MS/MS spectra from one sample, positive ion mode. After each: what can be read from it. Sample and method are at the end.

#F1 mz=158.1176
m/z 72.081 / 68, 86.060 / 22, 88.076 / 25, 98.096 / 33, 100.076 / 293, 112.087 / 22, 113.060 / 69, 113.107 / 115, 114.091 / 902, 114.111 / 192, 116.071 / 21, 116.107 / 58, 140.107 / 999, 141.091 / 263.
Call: Ion C8H16NO2+, likely [M+H]+ of C8H15NO2; structure open. tR 12.6 min.
Annotated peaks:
72.081 C4H10N+ (C4H6O2 lost)
100.076 C5H10NO+ (C3H6O lost)
113.060 C6H9O2+ (C2H7N lost)
114.091 C6H12NO+ (C2H4O lost)
116.107 C6H14NO+ (C2H2O lost)
140.107 C8H14NO+ (H2O lost)
141.091 C8H13O2+ (NH3 lost)

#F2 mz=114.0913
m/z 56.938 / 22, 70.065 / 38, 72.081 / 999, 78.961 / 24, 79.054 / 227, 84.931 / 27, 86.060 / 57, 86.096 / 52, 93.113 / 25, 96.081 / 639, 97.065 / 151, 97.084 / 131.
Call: Ion formula C6H12NO+; adduct and structure open. Co-elutes with F1, which gives this ion as a fragment: possibly formed in the source. tR 12.7 min.
Annotated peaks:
72.081 C4H10N+ (C2H2O lost)
79.054 C6H7+ (H2O + NH3 lost)
86.060 C4H8NO+ (C2H4 lost)
86.096 C5H12N+ (CO lost)
96.081 C6H10N+ (H2O lost)
97.065 C6H9O+ (NH3 lost)

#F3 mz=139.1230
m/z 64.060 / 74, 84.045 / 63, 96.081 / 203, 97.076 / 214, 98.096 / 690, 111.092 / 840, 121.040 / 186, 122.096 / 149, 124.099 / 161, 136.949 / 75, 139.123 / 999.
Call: Ion formula C8H15N2+; adduct and structure open. tR 12.7 min.
Annotated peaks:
96.081 C6H10N+ (C2H5N lost)
97.076 C5H9N2+ (C3H6 lost)
98.096 C6H12N+ (C2H3N lost)
111.092 C6H11N2+ (C2H4 lost)
122.096 C8H12N+ (NH3 lost)
139.123 C8H15N2+ (precursor)

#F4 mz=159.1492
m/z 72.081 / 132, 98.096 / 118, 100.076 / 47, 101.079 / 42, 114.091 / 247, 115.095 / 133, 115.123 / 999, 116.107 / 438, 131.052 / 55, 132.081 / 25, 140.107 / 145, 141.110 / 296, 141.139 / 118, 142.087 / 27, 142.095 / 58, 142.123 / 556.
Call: Ion C8H19N2O+, likely [M+H]+ of C8H18N2O; structure open. tR 12.7 min.
Annotated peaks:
72.081 C4H10N+ (C4H9NO lost)
98.096 C6H12N+ (C2H7NO lost)
100.076 C5H10NO+ (C3H9N lost)
114.091 C6H12NO+ (C2H7N lost)
115.123 C6H15N2+ (C2H4O lost)
116.107 C6H14NO+ (C2H5N lost)
141.139 C8H17N2+ (H2O lost)
142.123 C8H16NO+ (NH3 lost)

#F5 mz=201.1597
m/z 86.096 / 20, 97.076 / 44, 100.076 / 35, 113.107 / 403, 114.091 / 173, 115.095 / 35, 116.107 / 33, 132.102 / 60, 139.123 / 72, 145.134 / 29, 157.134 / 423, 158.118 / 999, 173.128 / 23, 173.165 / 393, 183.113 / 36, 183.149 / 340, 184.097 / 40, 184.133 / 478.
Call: Ion C10H21N2O2+, likely [M+H]+ of C10H20N2O2; structure open. tR 12.8 min.
Annotated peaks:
97.076 C5H9N2+ (C5H12O2 lost)
113.107 C6H13N2+ (C4H8O2 lost)
114.091 C6H12NO+ (C4H9NO lost)
132.102 C6H14NO2+ (C4H7N lost)
139.123 C8H15N2+ (C2H6O2 lost)
157.134 C8H17N2O+ (C2H4O lost)
158.118 C8H16NO2+ (C2H5N lost)
173.165 C9H21N2O+ (CO lost)
183.149 C10H19N2O+ (H2O lost)
184.133 C10H18NO2+ (NH3 lost)

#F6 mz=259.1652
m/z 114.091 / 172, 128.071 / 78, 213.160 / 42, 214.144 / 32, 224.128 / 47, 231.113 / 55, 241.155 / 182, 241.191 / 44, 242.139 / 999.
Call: Ion C12H23N2O4+, likely [M+H]+ of C12H22N2O4; structure open. tR 12.9 min.
Ranked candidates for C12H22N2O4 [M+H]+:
NC(=O)CCCCC(=O)NCCCCCC(=O)O (in silico): 12%
not listed: 88%
Annotated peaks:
114.091 C6H12NO+ (C6H11NO3 lost)
128.071 C6H10NO2+ (C6H13NO2 lost)
213.160 C11H21N2O2+ (CH2O2 lost)
224.128 C12H18NO3+ (H2O + NH3 lost)
241.155 C12H21N2O3+ (H2O lost)
242.139 C12H20NO4+ (NH3 lost)

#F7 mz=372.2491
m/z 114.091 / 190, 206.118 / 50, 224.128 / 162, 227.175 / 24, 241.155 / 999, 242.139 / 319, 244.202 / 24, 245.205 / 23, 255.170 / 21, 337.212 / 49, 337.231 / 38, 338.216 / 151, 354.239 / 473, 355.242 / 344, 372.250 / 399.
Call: Ion C18H34N3O5+, likely [M+H]+ of C18H33N3O5; structure open. tR 12.9 min.
Annotated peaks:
114.091 C6H12NO+
224.128 C12H18NO3+ (C6H16N2O2 lost)
241.155 C12H21N2O3+ (C6H13NO2 lost)
242.139 C12H20NO4+ (C6H14N2O lost)
337.212 C18H29N2O4+ (H2O + NH3 lost)
354.239 C18H32N3O4+ (H2O lost)
372.250 C18H34N3O5+ (precursor)

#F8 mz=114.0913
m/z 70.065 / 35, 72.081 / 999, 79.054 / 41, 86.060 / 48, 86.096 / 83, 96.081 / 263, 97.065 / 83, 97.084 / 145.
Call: Ion formula C6H12NO+; adduct and structure open. tR 13.2 min.
Annotated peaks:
72.081 C4H10N+ (C2H2O lost)
79.054 C6H7+ (H2O + NH3 lost)
86.060 C4H8NO+ (C2H4 lost)
86.096 C5H12N+ (CO lost)
96.081 C6H10N+ (H2O lost)
97.065 C6H9O+ (NH3 lost)

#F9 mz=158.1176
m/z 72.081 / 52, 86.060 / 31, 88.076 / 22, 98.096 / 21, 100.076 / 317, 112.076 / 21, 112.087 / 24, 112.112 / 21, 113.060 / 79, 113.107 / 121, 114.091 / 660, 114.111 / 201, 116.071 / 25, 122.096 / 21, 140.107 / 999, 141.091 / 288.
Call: Ion C8H16NO2+, likely [M+H]+ of C8H15NO2; structure open. tR 13.2 min.
Annotated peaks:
72.081 C4H10N+ (C4H6O2 lost)
100.076 C5H10NO+ (C3H6O lost)
113.060 C6H9O2+ (C2H7N lost)
114.091 C6H12NO+ (C2H4O lost)
140.107 C8H14NO+ (H2O lost)
141.091 C8H13O2+ (NH3 lost)

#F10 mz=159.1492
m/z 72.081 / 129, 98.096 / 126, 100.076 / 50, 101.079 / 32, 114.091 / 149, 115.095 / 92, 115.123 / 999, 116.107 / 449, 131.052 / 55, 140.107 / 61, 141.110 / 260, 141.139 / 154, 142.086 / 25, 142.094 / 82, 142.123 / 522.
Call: Ion C8H19N2O+, likely [M+H]+ of C8H18N2O; structure open. tR 13.3 min.
Annotated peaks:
72.081 C4H10N+ (C4H9NO lost)
98.096 C6H12N+ (C2H7NO lost)
100.076 C5H10NO+ (C3H9N lost)
114.091 C6H12NO+ (C2H7N lost)
115.123 C6H15N2+ (C2H4O lost)
116.107 C6H14NO+ (C2H5N lost)
141.139 C8H17N2+ (H2O lost)
142.123 C8H16NO+ (NH3 lost)

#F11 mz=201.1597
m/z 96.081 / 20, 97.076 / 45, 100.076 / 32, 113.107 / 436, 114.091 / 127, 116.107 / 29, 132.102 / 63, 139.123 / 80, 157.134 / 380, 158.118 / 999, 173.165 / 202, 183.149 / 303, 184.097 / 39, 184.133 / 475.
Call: Ion C10H21N2O2+, likely [M+H]+ of C10H20N2O2; structure open. tR 13.4 min.
Annotated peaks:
97.076 C5H9N2+ (C5H12O2 lost)
113.107 C6H13N2+ (C4H8O2 lost)
114.091 C6H12NO+ (C4H9NO lost)
132.102 C6H14NO2+ (C4H7N lost)
139.123 C8H15N2+ (C2H6O2 lost)
157.134 C8H17N2O+ (C2H4O lost)
158.118 C8H16NO2+ (C2H5N lost)
173.165 C9H21N2O+ (CO lost)
183.149 C10H19N2O+ (H2O lost)
184.133 C10H18NO2+ (NH3 lost)

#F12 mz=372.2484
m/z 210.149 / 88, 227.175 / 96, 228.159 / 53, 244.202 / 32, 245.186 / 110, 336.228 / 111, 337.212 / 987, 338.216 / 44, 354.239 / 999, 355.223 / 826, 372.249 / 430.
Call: Ion C18H34N3O5+, likely [M+H]+ of C18H33N3O5; structure open. tR 13.4 min.
Annotated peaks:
210.149 C12H20NO2+ (C6H14N2O3 lost)
227.175 C12H23N2O2+ (C6H11NO3 lost)
228.159 C12H22NO3+ (C6H12N2O2 lost)
245.186 C12H25N2O3+ (C6H9NO2 lost)
336.228 C18H30N3O3+ (2 H2O lost)
337.212 C18H29N2O4+ (H2O + NH3 lost)
354.239 C18H32N3O4+ (H2O lost)
355.223 C18H31N2O5+ (NH3 lost)
372.249 C18H34N3O5+ (precursor)

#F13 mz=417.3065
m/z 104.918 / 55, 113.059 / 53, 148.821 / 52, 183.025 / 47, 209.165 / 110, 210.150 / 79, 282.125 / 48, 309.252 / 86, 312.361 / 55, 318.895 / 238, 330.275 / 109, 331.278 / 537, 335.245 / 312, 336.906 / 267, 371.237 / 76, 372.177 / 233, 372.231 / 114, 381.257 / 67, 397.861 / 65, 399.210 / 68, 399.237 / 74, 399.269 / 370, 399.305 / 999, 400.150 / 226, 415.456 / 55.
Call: Unassigned. tR 13.5 min.

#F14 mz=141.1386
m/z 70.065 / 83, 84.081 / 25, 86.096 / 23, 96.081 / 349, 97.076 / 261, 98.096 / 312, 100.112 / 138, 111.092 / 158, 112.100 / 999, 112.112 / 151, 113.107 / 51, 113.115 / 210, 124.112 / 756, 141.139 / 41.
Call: Ion C8H17N2+, likely [M+H]+ of C8H16N2; structure open. tR 13.5 min.
Annotated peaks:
70.065 C4H8N+ (C4H9N lost)
96.081 C6H10N+ (C2H7N lost)
97.076 C5H9N2+ (C3H8 lost)
98.096 C6H12N+ (C2H5N lost)
100.112 C6H14N+ (C2H3N lost)
111.092 C6H11N2+ (C2H6 lost)
112.112 C7H14N+ (CH3N lost)
113.107 C6H13N2+ (C2H4 lost)
124.112 C8H14N+ (NH3 lost)
141.139 C8H17N2+ (precursor)

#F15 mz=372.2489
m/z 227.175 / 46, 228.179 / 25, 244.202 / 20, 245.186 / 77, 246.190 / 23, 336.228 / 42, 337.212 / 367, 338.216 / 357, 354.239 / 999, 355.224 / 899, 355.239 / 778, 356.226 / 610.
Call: Ion formula C18H34N3O5+; adduct and structure open. tR 13.6 min.
Annotated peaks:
227.175 C12H23N2O2+ (C6H11NO3 lost)
245.186 C12H25N2O3+ (C6H9NO2 lost)
336.228 C18H30N3O3+ (2 H2O lost)
337.212 C18H29N2O4+ (H2O + NH3 lost)
354.239 C18H32N3O4+ (H2O lost)
355.224 C18H31N2O5+ (NH3 lost)

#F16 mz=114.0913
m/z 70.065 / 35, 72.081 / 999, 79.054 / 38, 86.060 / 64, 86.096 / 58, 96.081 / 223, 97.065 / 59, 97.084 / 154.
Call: Ion formula C6H12NO+; adduct and structure open. tR 13.7 min.
Annotated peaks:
72.081 C4H10N+ (C2H2O lost)
86.060 C4H8NO+ (C2H4 lost)
86.096 C5H12N+ (CO lost)
96.081 C6H10N+ (H2O lost)
97.065 C6H9O+ (NH3 lost)

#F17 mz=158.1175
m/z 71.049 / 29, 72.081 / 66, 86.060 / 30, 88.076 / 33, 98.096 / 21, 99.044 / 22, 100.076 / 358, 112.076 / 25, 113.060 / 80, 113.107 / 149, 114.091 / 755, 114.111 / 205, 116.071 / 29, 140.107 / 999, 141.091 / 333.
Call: Ion C8H16NO2+, likely [M+H]+ of C8H15NO2; structure open. tR 13.7 min.
Annotated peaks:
72.081 C4H10N+ (C4H6O2 lost)
100.076 C5H10NO+ (C3H6O lost)
113.060 C6H9O2+ (C2H7N lost)
114.091 C6H12NO+ (C2H4O lost)
140.107 C8H14NO+ (H2O lost)
141.091 C8H13O2+ (NH3 lost)

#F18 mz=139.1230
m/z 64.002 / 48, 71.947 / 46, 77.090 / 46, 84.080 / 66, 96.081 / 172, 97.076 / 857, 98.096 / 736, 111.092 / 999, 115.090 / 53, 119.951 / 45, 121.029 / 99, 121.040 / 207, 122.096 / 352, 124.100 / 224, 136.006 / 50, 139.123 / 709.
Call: Ion formula C8H15N2+; adduct and structure open. tR 13.8 min.
Annotated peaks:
84.080 C5H10N+ (C3H5N lost)
96.081 C6H10N+ (C2H5N lost)
97.076 C5H9N2+ (C3H6 lost)
98.096 C6H12N+ (C2H3N lost)
111.092 C6H11N2+ (C2H4 lost)
122.096 C8H12N+ (NH3 lost)
139.123 C8H15N2+ (precursor)

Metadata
Source given for the study: environmental samples
Mass spectrometer: LTQ Orbitrap Velos Pro
Setting: West Elk stream
Microcosm type: abiotic
Time: day 0
Material: stream water
Treatment: DBNPA biocide
Health: hydraulic fracturing unimpacted
Title: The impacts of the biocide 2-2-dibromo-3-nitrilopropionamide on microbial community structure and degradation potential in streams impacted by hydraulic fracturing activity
